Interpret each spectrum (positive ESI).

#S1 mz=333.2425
LARGE, over 50%: [97.0643 [C6H9O+],109.0643 [C7H9O+]]
MEDIUM, 15 to 50%: [119.0849 [C9H11+],145.1008 [C11H13+],173.1322 [C13H17+],201.1632 [C15H21+],253.1951 [C19H25+ (loss of C2H8O3)],271.2052 [C19H27O+ (loss of C2H6O2)],297.2209]
SMALL, up to 15%: [95.0851 [C7H11+],121.1003 [C9H13+],123.0799 [C8H11O+],133.1006 [C10H13+],147.1165 [C11H15+],159.1168 [C12H15+],171.1164 [C13H15+],175.1479 [C13H19+],185.1319 [C14H17+],187.1475 [C14H19+],189.1633 [C14H21+],279.2103,333.2413 [precursor]]
Interpretation: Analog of testosterone acetate (CC(=O)OC1CCC2C3CCC4=CC(=O)CCC4(C)C3CCC12C); mass difference +2.0157, +H2. That gives C21H32O3 ([M+H]+). Reads as two more hydrogens (a reduced form). Treat the relationship as a lead only. Eluted at 696 s.

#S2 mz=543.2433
LARGE, over 50%: [219.1374 [C14H19O2+]]
MEDIUM, 15 to 50%: [103.0384 [C4H7O3+],127.0384 [C6H7O3+],147.1163 [C11H15+],149.1318 [C11H17+],173.1321 [C13H17+],201.1266 [C14H17O+],275.2002 [C18H27O2+]]
SMALL, up to 15%: [119.0849 [C9H11+],121.1006 [C9H13+],133.1008 [C10H13+],139.1114 [C9H15O+],145.0487 [C6H9O4+],145.1008 [C11H13+],151.1114 [C10H15O+],175.1478 [C13H19+],191.1428 [C13H19O+],207.1379 [C13H19O2+],237.1504,247.2069,293.2108 [C18H29O3+],396.2242]
Interpretation: Ion formula C26H39O12+; adduct and structure open. (p = 0.97). Eluted at 698 s.

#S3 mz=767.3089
LARGE, over 50%: [357.2034 [C20H30NaO4+]]
MEDIUM, 15 to 50%: [271.0421 [C9H12NaO8+],519.2568 [C28H39O9+],605.2588]
SMALL, up to 15%: [127.8404,185.0423,222.1497,227.0522 [C8H12NaO6+],281.2227,289.0539 [C11H13O9+],339.1935,357.1532 [C17H25O8+],357.2558,367.7862,561.2667,587.2488,767.3197]
Interpretation: C35H52NaO17+; most likely C35H52O17 as [M+Na]+. No structure assigned. Class: Prenol lipids. (p = 0.92). Eluted at 681 s.

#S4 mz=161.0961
LARGE, over 50%: [91.0537 [C7H7+ (loss of C4H6O)],105.0693 [C8H9+ (loss of C3H4O)],117.0693 [C9H9+ (loss of C2H4O)]]
MEDIUM, 15 to 50%: [95.0487 [C6H7O+ (loss of C5H6)],107.0485 [C7H7O+ (loss of C4H6)],115.0536 [C9H7+ (loss of C2H6O)],119.0849 [C9H11+ (loss of C2H2O)],128.0616 [C10H8+•]]
SMALL, up to 15%: [103.0536 [C8H7+ (loss of C3H6O)],119.0485 [C8H7O+ (loss of C3H6)],131.0855 [C10H11+ (loss of CH2O)],133.0641 [C9H9O+ (loss of C2H4)],133.1005 [C10H13+ (loss of CO)],143.0847 [C11H11+ (loss of H2O)],145.0641 [C10H9O+ (loss of CH4)],148.9348,161.0957 [precursor]]
Interpretation: Ion formula C11H13O+; adduct and structure open. (p = 1.00). Eluted at 697 s.

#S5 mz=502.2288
LARGE, over 50%: [219.1378 [C14H19O2+]]
MEDIUM, 15 to 50%: [147.1164 [C11H15+],149.1320 [C11H17+],237.1484 [C14H21O3+]]
SMALL, up to 15%: [85.0279,97.0280,105.0176,105.0696,109.0278,119.0853,127.0383 [C6H7O3+],133.1010,145.0490,149.0592,159.0284,159.1167,173.1322 [C13H17+],175.1478 [C13H19+],189.1274,191.1428 [C13H19O+],201.1272 [C14H17O+],207.1381 [C13H19O2+]]
Interpretation: C23H36NO11+; most likely C23H32O11 as [M+NH4]+. No structure assigned. (p = 0.98). Eluted at 701 s.

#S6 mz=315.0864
LARGE, over 50%: [137.0229 [C7H5O3+],179.0700 [C10H11O3+]]
SMALL, up to 15%: [91.0536,95.0489,121.0644,138.8844,149.0587 [C9H9O2+],167.0702 [C9H11O3+],191.1725,193.0137,205.0488,255.2107]
Interpretation: C17H15O6+; most likely C17H14O6 as [M+H]+. No structure assigned. (p = 0.75). Eluted at 688 s.

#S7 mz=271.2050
LARGE, over 50%: [171.1164 [C13H15+],227.1790 [C17H23+ (loss of C2H4O)]]
MEDIUM, 15 to 50%: [145.1007 [C11H13+],157.1009 [C12H13+],166.1587,169.1008 [C13H13+],173.1322 [C13H17+ (loss of C6H10O)],197.1322 [C15H17+ (loss of C4H10O)],201.1271 [C14H17O+ (loss of C5H10)],211.1476 [C16H19+ (loss of C3H8O)],225.1631 [C17H21+ (loss of C2H6O)],253.1946 [C19H25+ (loss of H2O)],271.2056 [precursor]]
SMALL, up to 15%: [95.0852 [C7H11+],97.0647 [C6H9O+],119.0850 [C9H11+],131.0856 [C10H11+],155.0853 [C12H11+],156.1742,183.1173,185.1323 [C14H17+ (loss of C5H10O)],215.1429 [C15H19O+ (loss of C4H8)]]
Interpretation: Ion formula C19H27O+; adduct and structure open. (p = 1.00). Eluted at 681 s.

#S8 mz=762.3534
LARGE, over 50%: [271.2056 [C19H27O+]]
MEDIUM, 15 to 50%: [127.0384 [C6H7O3+],227.1789 [C17H23+],253.1949 [C19H25+],289.2160 [C19H29O2+]]
SMALL, up to 15%: [85.0279 [C4H5O2+],87.0074,97.0278 [C5H5O2+],105.0176 [C3H5O4+],109.0277 [C6H5O2+],145.0490 [C6H9O4+],147.1162 [C11H15+],149.1320 [C11H17+],159.0281 [C6H7O5+],225.1632 [C17H21+],229.1954,231.0500 [C9H11O7+],243.2108 [C18H27+],273.1844,275.2002,299.2010,317.2117]
Interpretation: C35H56NO17+; most likely C35H52O17 as [M+NH4]+. No structure assigned. Class: Prenol lipids. (p = 0.95). Eluted at 681 s.

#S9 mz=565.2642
LARGE, over 50%: [227.1791 [C17H23+],253.1949 [C19H25+],271.2056 [C19H27O+],317.0653 [C16H13O7+]]
MEDIUM, 15 to 50%: [127.0385 [C6H7O3+],147.1165 [C11H15+],225.1636 [C17H21+],229.1947 [C17H25+],243.2106 [C18H27+]]
SMALL, up to 15%: [95.0850 [C7H11+],109.0277 [C6H5O2+],109.1009 [C8H13+],121.1006 [C9H13+],133.1009 [C10H13+],145.1004 [C11H13+],159.1166 [C12H15+],173.1324 [C13H17+],175.1481 [C13H19+],189.1635 [C14H21+],197.1322 [C15H17+],273.1844 [C18H25O2+],289.2171]
Interpretation: Ion formula C29H41O11+; adduct and structure open. (p = 0.93). Eluted at 680 s.

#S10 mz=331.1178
LARGE, over 50%: [221.0595 [C15H9O2+],225.0905 [C15H13O2+],253.0857 [C16H13O3+ (loss of C2H6O3)]]
MEDIUM, 15 to 50%: [137.0593 [C8H9O2+],161.0593 [C10H9O2+],165.0695 [C13H9+],193.0642 [C14H9O+],210.0673 [C14H10O2+•],213.0904 [C14H13O2+],222.0668 [C15H10O2+•],238.0625 [C15H10O3+•],241.0853 [C15H13O3+ (loss of C3H6O3)],269.0807 [C16H13O4+ (loss of C2H6O2)]]
SMALL, up to 15%: [109.0646 [C7H9O+],162.0667,181.0640 [C13H9O+],194.0728,197.0950 [C14H13O+],209.0589 [C14H9O2+],211.0743 [C14H11O2+],239.0691 [C15H11O3+ (loss of C3H8O3)],254.0923 [C16H14O3+•]]
Interpretation: C18H19O6+; most likely C18H18O6 as [M+H]+. No structure assigned. (p = 0.94). Eluted at 666 s.
Ranked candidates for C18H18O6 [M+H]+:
- Ficusal, COc1cc(C2Oc3c(OC)cc(C=O)cc3C2CO)ccc1O 0.34
- COc1cc(O)cc(C2Oc3c(OC)cc(C=O)cc3C2CO)c1 0.05
- 3,4-bis(4-hydroxy-3-methoxyphenyl)oxolan-2-one, COc1cc(C2COC(=O)C2c2ccc(O)c(OC)c2)ccc1O 0.05
- none of these 0.56

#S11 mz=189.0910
LARGE, over 50%: [107.0486 [C7H7O+ (loss of C5H6O)]]
MEDIUM, 15 to 50%: [91.0537 [C7H7+ (loss of C5H6O2)],105.0330 [C7H5O+ (loss of C5H8O)],105.0694 [C8H9+ (loss of C4H4O2)],117.0694 [C9H9+ (loss of C3H4O2)],128.0615 [C10H8+•],133.0643 [C9H9O+ (loss of C3H4O)],145.0643 [C10H9O+ (loss of C2H4O)]]
SMALL, up to 15%: [95.0487 [C6H7O+ (loss of C6H6O)],115.0539 [C9H7+ (loss of C3H6O2)],119.0486,119.0851 [C9H11+ (loss of C3H2O2)],121.0280 [C7H5O2+ (loss of C5H8)],129.0693 [C10H9+ (loss of C2H4O2)],133.1006 [C10H13+ (loss of C2O2)],143.0850 [C11H11+ (loss of CH2O2)],146.0725,147.0798 [C10H11O+ (loss of C2H2O)],153.0696 [C12H9+ (loss of 2 H2O)],161.0957 [C11H13O+ (loss of CO)],171.0799 [C12H11O+ (loss of H2O)],189.0901 [precursor]]
Interpretation: Ion formula C12H13O2+; adduct and structure open. (p = 1.00). Eluted at 697 s.

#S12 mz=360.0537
LARGE, over 50%: [208.0421 [C10H10NO2S+],234.0216 [C11H8NO3S+]]
SMALL, up to 15%: [125.9168,153.0177 [C7H5O4+],191.0034,193.0186,194.0266 [C9H8NO2S+],208.0656,218.9980,327.0175,342.0429,360.0535 [precursor]]
Interpretation: C17H14NO6S+; most likely C17H13NO6S as [M+H]+. No structure assigned. (p = 0.97). Eluted at 695 s.

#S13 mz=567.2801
LARGE, over 50%: [243.1742 [C17H23O+],271.2056 [C19H27O+]]
MEDIUM, 15 to 50%: [127.0386 [C6H7O3+],133.1007 [C10H13+],145.1007 [C11H13+],147.1165 [C11H15+],159.1165 [C12H15+],161.1321 [C12H17+],197.1321 [C15H17+],199.1478 [C15H19+],201.1635 [C15H21+],225.1635 [C17H21+],237.1636 [C18H21+],239.1792 [C18H23+],241.1947 [C18H25+],253.1950 [C19H25+],255.2106 [C19H27+],257.1898 [C18H25O+],281.1900,283.2056 [C20H27O+],287.2005,301.2162]
Interpretation: Ion formula C29H43O11+; adduct and structure open. (p = 0.96). Eluted at 684 s.

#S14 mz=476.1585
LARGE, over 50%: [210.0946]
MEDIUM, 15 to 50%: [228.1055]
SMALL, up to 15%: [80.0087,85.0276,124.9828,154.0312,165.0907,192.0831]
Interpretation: Unknown. Eluted at 662 s.

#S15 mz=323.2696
LARGE, over 50%: [123.1162 [C9H15+],250.1799 [C15H24NO2+ (loss of C4H11N)]]
SMALL, up to 15%: [81.0693 [C6H9+],95.0861,105.0745,109.1005,135.0801 [C9H11O+],184.1324 [C10H18NO2+],222.1849 [C14H24NO+],250.1508,277.1182,323.2704 [precursor]]
Interpretation: C19H35N2O2+; most likely C19H34N2O2 as [M+H]+. No structure assigned. (p = 0.95). Eluted at 684 s.
Ranked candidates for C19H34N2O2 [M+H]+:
- CCC(C)Cc1c(C)c(O)n(C2CC(C)(C)NC(C)(C)C2)c1O 0.26
- CCCCCCC1CC(=O)N(C2CC(C)(C)NC(C)(C)C2)C1=O (in silico) 0.13
- CCC(C)C1C(=O)N(C2CC(C)(C)NC(C)(C)C2)C(=O)C1(C)C 0.04
- none of these 0.57

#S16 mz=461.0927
LARGE, over 50%: [299.0911]
MEDIUM, 15 to 50%: [85.0282 [C4H5O2+],109.0281 [C6H5O2+],127.0382 [C6H7O3+]]
SMALL, up to 15%: [90.0153]
Interpretation: The ion is best explained as C18H21O14+. Eluted at 697 s.

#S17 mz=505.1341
LARGE, over 50%: [257.0805 [C15H13O4+]]
MEDIUM, 15 to 50%: [153.0179 [C7H5O4+],171.0280 [C7H7O5+],207.1747]
SMALL, up to 15%: [100.0195,189.1635,237.1487,313.2694,441.3347,459.3426]
Interpretation: C24H25O12+; most likely C24H24O12 as [M+H]+. No structure assigned. Class: Flavonoids. (p = 0.96). Eluted at 686 s.
Ranked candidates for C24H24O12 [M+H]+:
- O=C(O)CC(=O)OCC1OC(Oc2cc(O)c3c(c2)OC(c2ccccc2)CC3=O)C(O)C(O)C1O (in silico) 0.21
- none of these 0.79

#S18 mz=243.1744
LARGE, over 50%: [199.1479 [C15H19+ (loss of C2H4O)]]
MEDIUM, 15 to 50%: [183.1167 [C14H15+ (loss of C3H8O)],197.1323 [C15H17+ (loss of C2H6O)],225.1638 [C17H21+ (loss of H2O)]]
SMALL, up to 15%: [97.0644 [C6H9O+],105.0693 [C8H9+],119.0852 [C9H11+],143.0851 [C11H11+],145.1007 [C11H13+ (loss of C6H10O)],147.1166 [C11H15+ (loss of C6H8O)],155.0854 [C12H11+ (loss of C5H12O)],157.1012 [C12H13+ (loss of C5H10O)],159.1164 [C12H15+ (loss of C5H8O)],169.1011 [C13H13+ (loss of C4H10O)],171.1165 [C13H15+ (loss of C4H8O)],182.1088,184.1247,185.1319 [C14H17+ (loss of C3H6O)],196.1240,199.1266,201.1633 [C15H21+ (loss of C2H2O)],243.1746 [precursor]]
Interpretation: Ion formula C17H23O+; adduct and structure open. (p = 1.00) May be an in-source fragment of S13. Eluted at 684 s.

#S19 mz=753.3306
LARGE, over 50%: [505.2769]
MEDIUM, 15 to 50%: [547.2877 [C30H43O9+],591.2769]
SMALL, up to 15%: [86.0486,90.0172,152.9893,245.0620 [C8H14NaO7+],271.0422 [C9H12NaO8+],289.0527 [C9H14NaO9+],362.1655,412.1215,454.8528,514.7082,573.2645 [C29H42NaO10+],709.3419,753.3347 [precursor]]
Interpretation: C35H54NaO16+; most likely C35H54O16 as [M+Na]+. No structure assigned. (p = 0.93). Eluted at 683 s.

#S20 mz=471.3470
LARGE, over 50%: [471.3469 [precursor]]
MEDIUM, 15 to 50%: [203.1424 [C14H19O+],425.3411 [C29H45O2+ (loss of CH2O2)]]
SMALL, up to 15%: [133.1014 [C10H13+],150.0010,163.9109,175.1477 [C13H19+],185.1314 [C14H17+],189.1634 [C14H21+],199.1480 [C15H19+],201.1638 [C15H21+],203.1209,207.1739 [C14H23O+],407.3287 [C29H43O+ (loss of CH2O2 + H2O)]]
Interpretation: Ion formula C30H47O4+; adduct and structure open. Class: Prenol lipids. (p = 1.00). Eluted at 695 s.

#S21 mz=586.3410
LARGE, over 50%: [425.3411 [C29H45O2+]]
MEDIUM, 15 to 50%: [203.1424 [C14H19O+],207.1740 [C14H23O+],471.3473 [C27H51O4S+]]
SMALL, up to 15%: [127.0386,135.1166,187.1476,189.1633 [C14H21+],199.1474 [C15H19+],203.1787 [C15H23+],215.1793 [C16H23+],221.1529,297.1158,343.1205 [C16H23O6S+],397.1681,399.1851,407.3314,411.1823,425.2748,443.3515 [C29H47O3+],523.3088,533.2943]
Interpretation: C30H52NO8S+; most likely C30H48O8S as [M+NH4]+. No structure assigned. Class: Prenol lipids. (p = 0.98). Eluted at 694 s.

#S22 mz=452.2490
LARGE, over 50%: [103.0384 [C4H7O3+],127.0385 [C6H7O3+]]
MEDIUM, 15 to 50%: [85.0280 [C4H5O2+],145.0491 [C6H9O4+],163.0601 [C6H11O5+]]
SMALL, up to 15%: [97.0281 [C5H5O2+],99.0437 [C5H7O2+],109.0278 [C6H5O2+],158.1312,187.0594 [C8H11O5+],234.9467]
Interpretation: C20H38NO10+; most likely C20H34O10 as [M+NH4]+. No structure assigned. Class: Saccharolipids. (p = 0.98). Eluted at 672 s.
Ranked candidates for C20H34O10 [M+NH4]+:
- C=CC(CCCCC)OC1OC(COC(=O)CC(C)(O)CC(=O)O)C(O)C(O)C1O (in silico) 0.16
- none of these 0.84

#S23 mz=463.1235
LARGE, over 50%: [215.0699 [C13H11O3+]]
MEDIUM, 15 to 50%: [137.0228 [C7H5O3+]]
SMALL, up to 15%: [80.0338,105.0329 [C7H5O+],127.0382 [C6H7O3+]]
Interpretation: Ion formula C22H23O11+; adduct and structure open. Class: Benzene and substituted derivatives. (p = 0.99). Eluted at 667 s.

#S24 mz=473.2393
LARGE, over 50%: [109.1007 [C8H13+],135.1164 [C10H15+],175.1478 [C13H19+],193.1584 [C13H21O+]]
MEDIUM, 15 to 50%: [95.0851 [C7H11+],119.0850 [C9H11+],137.0958 [C9H13O+],151.1477 [C11H19+],211.1691 [C13H23O2+]]
SMALL, up to 15%: [81.0695 [C6H9+],99.0803 [C6H11O+],101.0232 [C4H5O3+],107.0851 [C8H11+],109.0643 [C7H9O+],119.0334 [C4H7O4+],121.1007 [C9H13+],123.0800 [C8H11O+],127.0388 [C6H7O3+],133.1008 [C10H13+],149.1323 [C11H17+],151.1115 [C10H15O+],165.1645]
Interpretation: Ion formula C23H37O10+; adduct and structure open. Class: Fatty Acyls. (p = 0.99). Eluted at 670 s.

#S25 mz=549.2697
LARGE, over 50%: [199.1476 [C15H19+],201.1633 [C15H21+],225.1633 [C17H21+],227.1790 [C17H23+],239.1790 [C18H23+],241.1947 [C18H25+],271.2054 [C19H27O+],283.2055 [C20H27O+]]
MEDIUM, 15 to 50%: [127.0385 [C6H7O3+],133.1006 [C10H13+],145.1008 [C11H13+],147.1164 [C11H15+],159.1164 [C12H15+],161.1320 [C12H17+],171.1164 [C13H15+],197.1320 [C15H17+],215.1789 [C16H23+],237.1635 [C18H21+],243.1741 [C17H23O+],253.1948 [C19H25+],255.2106 [C19H27+],301.2160 [C20H29O2+]]
Interpretation: Ion formula C29H41O10+; adduct and structure open. (p = 0.97). Eluted at 683 s.

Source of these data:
Species: Sorghum bicolor
Acquired on: Orbitrap Fusion
Study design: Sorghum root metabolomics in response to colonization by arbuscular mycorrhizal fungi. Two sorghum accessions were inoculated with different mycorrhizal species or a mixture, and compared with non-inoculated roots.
Strain: accession PI29
Method: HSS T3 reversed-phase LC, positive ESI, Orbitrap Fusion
Material: root
Data set: Sorghum Root Metabolomics
Tags: Sorghum, root, plant
